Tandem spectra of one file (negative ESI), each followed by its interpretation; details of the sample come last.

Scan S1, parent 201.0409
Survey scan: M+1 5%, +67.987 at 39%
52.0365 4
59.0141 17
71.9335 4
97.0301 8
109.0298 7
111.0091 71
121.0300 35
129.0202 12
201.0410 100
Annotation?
Composition C8H9O6-; not identified further. Observed at 1.2 min. Energy setting: 30.
Peak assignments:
  201.0410 = C8H9O6- (precursor)
  129.0202 = C5H5O4- (C3H4O2 lost)
  121.0300 = C7H5O2- (CH4O4 lost)
  111.0091 = C5H3O3- (C3H6O3 lost)
  109.0298 = C6H5O2- (C2H4O4 lost)
  97.0301 = C5H5O2- (C3H4O4 lost)
  59.0141 = C2H3O2- (C6H6O4 lost)

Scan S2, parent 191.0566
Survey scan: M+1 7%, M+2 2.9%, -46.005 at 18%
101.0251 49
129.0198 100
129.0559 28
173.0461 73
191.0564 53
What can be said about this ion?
Composition C7H11O6-; not identified further. Observed at 1.2 min. Energy setting: 30.
Peak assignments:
  191.0564 = C7H11O6- (precursor)
  173.0461 = C7H9O5- (H2O lost)
  129.0559 = C6H9O3- (CH2O3 lost)
  129.0198 = C5H5O4- (C2H6O2 lost)
  101.0251 = C4H5O3- (C3H6O3 lost)

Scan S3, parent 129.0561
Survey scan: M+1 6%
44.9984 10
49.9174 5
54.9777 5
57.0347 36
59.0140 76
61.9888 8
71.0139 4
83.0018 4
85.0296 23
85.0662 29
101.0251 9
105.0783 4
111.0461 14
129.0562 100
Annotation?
Composition C6H9O3-; not identified further. Observed at 1.2 min. Energy setting: 30.
Peak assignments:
  129.0562 = C6H9O3- (precursor)
  111.0461 = C6H7O2- (H2O lost)
  101.0251 = C4H5O3- (C2H4 lost)
  85.0662 = C5H9O- (CO2 lost)
  85.0296 = C4H5O2- (C2H4O lost)
  71.0139 = C3H3O2- (C3H6O lost)
  59.0140 = C2H3O2- (C4H6O lost)
  57.0347 = C3H5O- (C3H4O2 lost)
  44.9984 = CHO2- (C5H8O lost)

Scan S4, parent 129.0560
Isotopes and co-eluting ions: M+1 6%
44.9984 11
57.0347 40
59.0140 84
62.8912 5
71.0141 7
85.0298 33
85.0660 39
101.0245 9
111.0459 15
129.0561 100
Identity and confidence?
Composition C6H9O3-; not identified further. Observed at 1.4 min. Energy setting: 30.
Peak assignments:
  129.0561 = C6H9O3- (precursor)
  111.0459 = C6H7O2- (H2O lost)
  101.0245 = C4H5O3- (C2H4 lost)
  85.0660 = C5H9O- (CO2 lost)
  85.0298 = C4H5O2- (C2H4O lost)
  71.0141 = C3H3O2- (C3H6O lost)
  59.0140 = C2H3O2- (C4H6O lost)
  57.0347 = C3H5O- (C3H4O2 lost)
  44.9984 = CHO2- (C5H8O lost)

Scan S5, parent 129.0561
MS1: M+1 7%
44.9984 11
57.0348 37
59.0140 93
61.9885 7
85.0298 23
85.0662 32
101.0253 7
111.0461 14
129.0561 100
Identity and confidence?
Composition C6H9O3-; not identified further. Observed at 1.2 min. Energy setting: 30.
Peak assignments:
  129.0561 = C6H9O3- (precursor)
  111.0461 = C6H7O2- (H2O lost)
  101.0253 = C4H5O3- (C2H4 lost)
  85.0662 = C5H9O- (CO2 lost)
  85.0298 = C4H5O2- (C2H4O lost)
  59.0140 = C2H3O2- (C4H6O lost)
  57.0348 = C3H5O- (C3H4O2 lost)
  44.9984 = CHO2- (C5H8O lost)

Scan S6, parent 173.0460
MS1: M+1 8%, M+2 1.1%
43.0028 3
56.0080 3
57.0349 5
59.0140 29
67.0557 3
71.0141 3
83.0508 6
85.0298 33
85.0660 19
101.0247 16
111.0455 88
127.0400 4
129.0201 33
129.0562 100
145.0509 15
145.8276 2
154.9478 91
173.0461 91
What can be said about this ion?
Likely formula C7H10O5 ([M-H]-, ion C7H9O5-). Observed at 1.1 min. Energy setting: 30.
Peak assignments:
  173.0461 = C7H9O5- (precursor)
  145.0509 = C6H9O4- (CO lost)
  129.0562 = C6H9O3- (CO2 lost)
  129.0201 = C5H5O4- (C2H4O lost)
  111.0455 = C6H7O2- (CH2O3 lost)
  101.0247 = C4H5O3- (C3H4O2 lost)
  85.0660 = C5H9O- (C2O4 lost)
  85.0298 = C4H5O2- (C3H4O3 lost)
  83.0508 = C5H7O- (C2H2O4 lost)
  59.0140 = C2H3O2- (C5H6O3 lost)
  57.0349 = C3H5O- (C4H4O4 lost)
Chance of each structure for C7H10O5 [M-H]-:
  2-Oxoheptanedioic acid, O=C(O)CCCCC(=O)C(=O)O: 30%
  C=C(C(=O)O)C(O)CCC(=O)O (in silico): 5%
  2-(2-oxoethyl)pentanedioic acid, O=CCC(CCC(=O)O)C(=O)O: 4%
  O=C(O)CCC1OC(=O)CC1O (in silico): 3%
  none of these: 58%

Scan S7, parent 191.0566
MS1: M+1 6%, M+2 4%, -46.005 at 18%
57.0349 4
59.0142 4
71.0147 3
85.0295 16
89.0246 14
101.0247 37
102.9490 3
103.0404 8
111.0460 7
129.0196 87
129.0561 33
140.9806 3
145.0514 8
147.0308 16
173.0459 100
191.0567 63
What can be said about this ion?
Composition C7H11O6-; not identified further. Observed at 1.4 min. Energy setting: 30.
Peak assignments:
  191.0567 = C7H11O6- (precursor)
  173.0459 = C7H9O5- (H2O lost)
  147.0308 = C5H7O5- (C2H4O lost)
  145.0514 = C6H9O4- (CH2O2 lost)
  129.0561 = C6H9O3- (CH2O3 lost)
  129.0196 = C5H5O4- (C2H6O2 lost)
  111.0460 = C6H7O2- (CH4O4 lost)
  103.0404 = C4H7O3- (C3H4O3 lost)
  101.0247 = C4H5O3- (C3H6O3 lost)
  89.0246 = C3H5O3- (C4H6O3 lost)
  85.0295 = C4H5O2- (C3H6O4 lost)
  59.0142 = C2H3O2- (C5H8O4 lost)

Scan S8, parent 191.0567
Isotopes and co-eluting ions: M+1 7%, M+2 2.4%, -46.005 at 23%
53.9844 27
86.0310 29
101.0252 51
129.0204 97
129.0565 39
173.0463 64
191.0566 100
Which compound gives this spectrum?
Composition C7H11O6-; not identified further. Observed at 1.1 min. Energy setting: 30.
Peak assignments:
  191.0566 = C7H11O6- (precursor)
  173.0463 = C7H9O5- (H2O lost)
  129.0565 = C6H9O3- (CH2O3 lost)
  129.0204 = C5H5O4- (C2H6O2 lost)
  101.0252 = C4H5O3- (C3H6O3 lost)

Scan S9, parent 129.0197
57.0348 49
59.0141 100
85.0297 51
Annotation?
Likely formula C5H6O4 ([M-H]-, ion C5H5O4-). Observed at 1.4 min. Energy setting: 30.
Peak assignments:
  85.0297 = C4H5O2- (CO2 lost)
  59.0141 = C2H3O2- (C3H2O2 lost)
  57.0348 = C3H5O- (C2O3 lost)
Chance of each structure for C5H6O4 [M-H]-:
  Acetylpyruvic acid, CC(=O)CC(=O)C(=O)O: 22%
  3,4-dioxopentanoic acid, CC(=O)C(=O)CC(=O)O: 10%
  3-(3-hydroxyoxiran-2-yl)prop-2-enoic acid, O=C(O)C=CC1OC1O: 8%
  none of these: 60%

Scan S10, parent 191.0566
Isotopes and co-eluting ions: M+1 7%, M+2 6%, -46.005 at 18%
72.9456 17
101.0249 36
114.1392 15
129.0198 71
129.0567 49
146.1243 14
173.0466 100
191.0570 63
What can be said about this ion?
Composition C7H11O6-; not identified further. Observed at 1.3 min. Energy setting: 30.
Peak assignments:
  191.0570 = C7H11O6- (precursor)
  173.0466 = C7H9O5- (H2O lost)
  129.0567 = C6H9O3- (CH2O3 lost)
  129.0198 = C5H5O4- (C2H6O2 lost)
  101.0249 = C4H5O3- (C3H6O3 lost)

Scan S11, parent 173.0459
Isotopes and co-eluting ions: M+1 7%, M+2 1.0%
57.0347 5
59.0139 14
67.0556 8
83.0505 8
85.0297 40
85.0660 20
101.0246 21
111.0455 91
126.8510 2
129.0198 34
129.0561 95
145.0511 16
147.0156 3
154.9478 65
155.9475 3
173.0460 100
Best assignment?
Likely formula C7H10O5 ([M-H]-, ion C7H9O5-). Observed at 1.4 min. Energy setting: 30.
Peak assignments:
  173.0460 = C7H9O5- (precursor)
  145.0511 = C6H9O4- (CO lost)
  129.0561 = C6H9O3- (CO2 lost)
  129.0198 = C5H5O4- (C2H4O lost)
  111.0455 = C6H7O2- (CH2O3 lost)
  101.0246 = C4H5O3- (C3H4O2 lost)
  85.0660 = C5H9O- (C2O4 lost)
  85.0297 = C4H5O2- (C3H4O3 lost)
  83.0505 = C5H7O- (C2H2O4 lost)
  67.0556 = C5H7- (C2H2O5 lost)
  59.0139 = C2H3O2- (C5H6O3 lost)
  57.0347 = C3H5O- (C4H4O4 lost)
Chance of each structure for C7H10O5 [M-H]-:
  2-Oxoheptanedioic acid, O=C(O)CCCCC(=O)C(=O)O: 30%
  C=C(C(=O)O)C(O)CCC(=O)O (in silico): 5%
  2-(2-oxoethyl)pentanedioic acid, O=CCC(CCC(=O)O)C(=O)O: 4%
  O=C(O)CCC1OC(=O)CC1O (in silico): 3%
  none of these: 58%

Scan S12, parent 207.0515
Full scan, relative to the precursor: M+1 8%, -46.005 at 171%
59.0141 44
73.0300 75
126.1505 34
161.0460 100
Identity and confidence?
Composition C7H11O7-; not identified further. Observed at 1.1 min. Energy setting: 30.
Peak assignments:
  161.0460 = C6H9O5- (CH2O2 lost)
  73.0300 = C3H5O2- (C4H6O5 lost)
  59.0141 = C2H3O2- (C5H8O5 lost)

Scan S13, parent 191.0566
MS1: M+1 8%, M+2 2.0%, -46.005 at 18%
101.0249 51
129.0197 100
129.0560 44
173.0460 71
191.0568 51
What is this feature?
Composition C7H11O6-; not identified further. Observed at 1.4 min. Energy setting: 30.
Peak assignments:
  191.0568 = C7H11O6- (precursor)
  173.0460 = C7H9O5- (H2O lost)
  129.0560 = C6H9O3- (CH2O3 lost)
  129.0197 = C5H5O4- (C2H6O2 lost)
  101.0249 = C4H5O3- (C3H6O3 lost)

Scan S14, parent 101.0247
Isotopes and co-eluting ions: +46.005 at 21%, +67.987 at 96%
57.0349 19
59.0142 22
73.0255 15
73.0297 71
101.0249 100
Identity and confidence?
Composition C4H5O3-; not identified further. Observed at 1.3 min. Energy setting: 30.
Peak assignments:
  101.0249 = C4H5O3- (precursor)
  73.0297 = C3H5O2- (CO lost)
  59.0142 = C2H3O2- (C2H2O lost)
  57.0349 = C3H5O- (CO2 lost)

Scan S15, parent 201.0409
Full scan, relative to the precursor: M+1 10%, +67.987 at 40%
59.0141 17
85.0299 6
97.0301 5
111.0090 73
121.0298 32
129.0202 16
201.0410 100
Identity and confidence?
Composition C8H9O6-; not identified further. Observed at 1.3 min. Energy setting: 30.
Peak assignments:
  201.0410 = C8H9O6- (precursor)
  129.0202 = C5H5O4- (C3H4O2 lost)
  121.0298 = C7H5O2- (CH4O4 lost)
  111.0090 = C5H3O3- (C3H6O3 lost)
  97.0301 = C5H5O2- (C3H4O4 lost)
  85.0299 = C4H5O2- (C4H4O4 lost)
  59.0141 = C2H3O2- (C6H6O4 lost)

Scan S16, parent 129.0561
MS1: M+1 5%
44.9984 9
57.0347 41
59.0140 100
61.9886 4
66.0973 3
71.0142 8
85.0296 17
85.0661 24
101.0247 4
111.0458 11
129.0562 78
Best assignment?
Composition C6H9O3-; not identified further. Observed at 1.1 min. Energy setting: 30.
Peak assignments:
  129.0562 = C6H9O3- (precursor)
  111.0458 = C6H7O2- (H2O lost)
  101.0247 = C4H5O3- (C2H4 lost)
  85.0661 = C5H9O- (CO2 lost)
  85.0296 = C4H5O2- (C2H4O lost)
  71.0142 = C3H3O2- (C3H6O lost)
  59.0140 = C2H3O2- (C4H6O lost)
  57.0347 = C3H5O- (C3H4O2 lost)
  44.9984 = CHO2- (C5H8O lost)

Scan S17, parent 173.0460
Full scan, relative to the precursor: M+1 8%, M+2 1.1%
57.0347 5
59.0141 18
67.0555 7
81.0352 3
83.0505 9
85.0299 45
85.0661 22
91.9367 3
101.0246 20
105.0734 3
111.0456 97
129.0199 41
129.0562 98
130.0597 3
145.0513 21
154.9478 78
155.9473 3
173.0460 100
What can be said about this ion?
Likely formula C7H10O5 ([M-H]-, ion C7H9O5-). Observed at 1.2 min. Energy setting: 30.
Peak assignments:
  173.0460 = C7H9O5- (precursor)
  145.0513 = C6H9O4- (CO lost)
  129.0562 = C6H9O3- (CO2 lost)
  129.0199 = C5H5O4- (C2H4O lost)
  111.0456 = C6H7O2- (CH2O3 lost)
  101.0246 = C4H5O3- (C3H4O2 lost)
  85.0661 = C5H9O- (C2O4 lost)
  85.0299 = C4H5O2- (C3H4O3 lost)
  83.0505 = C5H7O- (C2H2O4 lost)
  67.0555 = C5H7- (C2H2O5 lost)
  59.0141 = C2H3O2- (C5H6O3 lost)
  57.0347 = C3H5O- (C4H4O4 lost)
Chance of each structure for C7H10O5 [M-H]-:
  2-Oxoheptanedioic acid, O=C(O)CCCCC(=O)C(=O)O: 30%
  C=C(C(=O)O)C(O)CCC(=O)O (in silico): 5%
  2-(2-oxoethyl)pentanedioic acid, O=CCC(CCC(=O)O)C(=O)O: 4%
  O=C(O)CCC1OC(=O)CC1O (in silico): 3%
  none of these: 58%

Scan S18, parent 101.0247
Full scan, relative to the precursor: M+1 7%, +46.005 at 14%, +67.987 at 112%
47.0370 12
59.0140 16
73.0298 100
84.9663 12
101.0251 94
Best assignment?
Composition C4H5O3-; not identified further. Observed at 1.1 min. Energy setting: 30.
Peak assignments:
  101.0251 = C4H5O3- (precursor)
  73.0298 = C3H5O2- (CO lost)
  59.0140 = C2H3O2- (C2H2O lost)

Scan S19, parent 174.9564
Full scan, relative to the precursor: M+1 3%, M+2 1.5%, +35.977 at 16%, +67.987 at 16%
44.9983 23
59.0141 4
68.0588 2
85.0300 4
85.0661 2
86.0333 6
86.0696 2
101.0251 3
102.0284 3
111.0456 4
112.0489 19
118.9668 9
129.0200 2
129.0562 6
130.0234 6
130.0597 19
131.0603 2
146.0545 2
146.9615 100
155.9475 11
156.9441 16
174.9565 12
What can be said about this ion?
Composition CH3O8S-; not identified further. May be an in-source fragment. Observed at 1.2 min. Energy setting: 30.
Peak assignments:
  174.9565 = CH3O8S- (precursor)
  146.9615 = H3O7S- (CO lost)
  44.9983 = CHO2- (H2O6S lost)

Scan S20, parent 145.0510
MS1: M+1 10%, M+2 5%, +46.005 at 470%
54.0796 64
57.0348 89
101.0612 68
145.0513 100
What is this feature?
Composition C6H9O4-; not identified further. Observed at 1.1 min. Energy setting: 30.
Peak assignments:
  145.0513 = C6H9O4- (precursor)
  101.0612 = C5H9O2- (CO2 lost)
  57.0348 = C3H5O- (C3H4O3 lost)

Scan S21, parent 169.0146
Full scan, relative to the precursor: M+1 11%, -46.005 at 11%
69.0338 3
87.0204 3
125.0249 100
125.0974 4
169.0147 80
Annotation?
Composition C7H5O5-; not identified further. Observed at 1.2 min. Energy setting: 30.
Peak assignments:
  169.0147 = C7H5O5- (precursor)
  125.0249 = C6H5O3- (CO2 lost)

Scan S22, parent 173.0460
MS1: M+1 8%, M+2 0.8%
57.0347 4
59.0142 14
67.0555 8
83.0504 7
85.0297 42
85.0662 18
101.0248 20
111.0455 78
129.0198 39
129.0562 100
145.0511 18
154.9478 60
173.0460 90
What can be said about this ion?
Likely formula C7H10O5 ([M-H]-, ion C7H9O5-). Observed at 1.3 min. Energy setting: 30.
Peak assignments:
  173.0460 = C7H9O5- (precursor)
  145.0511 = C6H9O4- (CO lost)
  129.0562 = C6H9O3- (CO2 lost)
  129.0198 = C5H5O4- (C2H4O lost)
  111.0455 = C6H7O2- (CH2O3 lost)
  101.0248 = C4H5O3- (C3H4O2 lost)
  85.0662 = C5H9O- (C2O4 lost)
  85.0297 = C4H5O2- (C3H4O3 lost)
  83.0504 = C5H7O- (C2H2O4 lost)
  67.0555 = C5H7- (C2H2O5 lost)
  59.0142 = C2H3O2- (C5H6O3 lost)
  57.0347 = C3H5O- (C4H4O4 lost)
Chance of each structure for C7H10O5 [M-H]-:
  2-Oxoheptanedioic acid, O=C(O)CCCCC(=O)C(=O)O: 30%
  C=C(C(=O)O)C(O)CCC(=O)O (in silico): 5%
  2-(2-oxoethyl)pentanedioic acid, O=CCC(CCC(=O)O)C(=O)O: 4%
  O=C(O)CCC1OC(=O)CC1O (in silico): 3%
  none of these: 58%

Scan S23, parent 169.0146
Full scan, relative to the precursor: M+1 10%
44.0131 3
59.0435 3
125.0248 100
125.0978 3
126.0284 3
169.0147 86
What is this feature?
Likely formula C7H6O5 ([M-H]-, ion C7H5O5-). Observed at 1.4 min. Energy setting: 30.
Peak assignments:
  169.0147 = C7H5O5- (precursor)
  125.0248 = C6H5O3- (CO2 lost)
Chance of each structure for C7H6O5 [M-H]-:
  Phloroglucinol carboxylic acid, O=C(O)c1c(O)cc(O)cc1O: 16%
  Gallic acid, O=C(O)c1cc(O)c(O)c(O)c1: 14%
  5-hydroxy-2-methyl-4-oxopyran-3-carboxylic acid, Cc1occ(O)c(=O)c1C(=O)O: 4%
  none of these: 66%

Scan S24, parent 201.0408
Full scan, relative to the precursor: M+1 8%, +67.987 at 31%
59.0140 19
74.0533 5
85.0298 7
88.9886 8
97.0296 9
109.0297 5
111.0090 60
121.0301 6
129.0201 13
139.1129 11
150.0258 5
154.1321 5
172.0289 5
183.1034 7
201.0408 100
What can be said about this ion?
Composition C8H9O6-; not identified further. Observed at 1.1 min. Energy setting: 30.
Peak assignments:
  201.0408 = C8H9O6- (precursor)
  129.0201 = C5H5O4- (C3H4O2 lost)
  121.0301 = C7H5O2- (CH4O4 lost)
  111.0090 = C5H3O3- (C3H6O3 lost)
  109.0297 = C6H5O2- (C2H4O4 lost)
  97.0296 = C5H5O2- (C3H4O4 lost)
  88.9886 = C2HO4- (C6H8O2 lost)
  85.0298 = C4H5O2- (C4H4O4 lost)
  59.0140 = C2H3O2- (C6H6O4 lost)

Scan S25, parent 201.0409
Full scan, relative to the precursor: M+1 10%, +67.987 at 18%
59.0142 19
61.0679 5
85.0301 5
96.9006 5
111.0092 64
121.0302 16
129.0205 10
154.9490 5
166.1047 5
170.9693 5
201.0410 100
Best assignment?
Composition C8H9O6-; not identified further. Observed at 1.1 min. Energy setting: 30.
Peak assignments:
  201.0410 = C8H9O6- (precursor)
  129.0205 = C5H5O4- (C3H4O2 lost)
  121.0302 = C7H5O2- (CH4O4 lost)
  111.0092 = C5H3O3- (C3H6O3 lost)
  85.0301 = C4H5O2- (C4H4O4 lost)
  59.0142 = C2H3O2- (C6H6O4 lost)

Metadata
Sample origin: Thermus thermophilus
MS platform: Thermo Orbitrap Exploris 120
Preparation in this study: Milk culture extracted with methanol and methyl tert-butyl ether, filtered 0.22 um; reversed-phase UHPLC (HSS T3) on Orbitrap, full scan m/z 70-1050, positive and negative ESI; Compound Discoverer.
Sample: method: negative ion mode; material: sterilized milk culture; treatment: thermophilic isolate inoculated, 55 C for 48 hours; strain: isolate AR1; group: thermophile
Data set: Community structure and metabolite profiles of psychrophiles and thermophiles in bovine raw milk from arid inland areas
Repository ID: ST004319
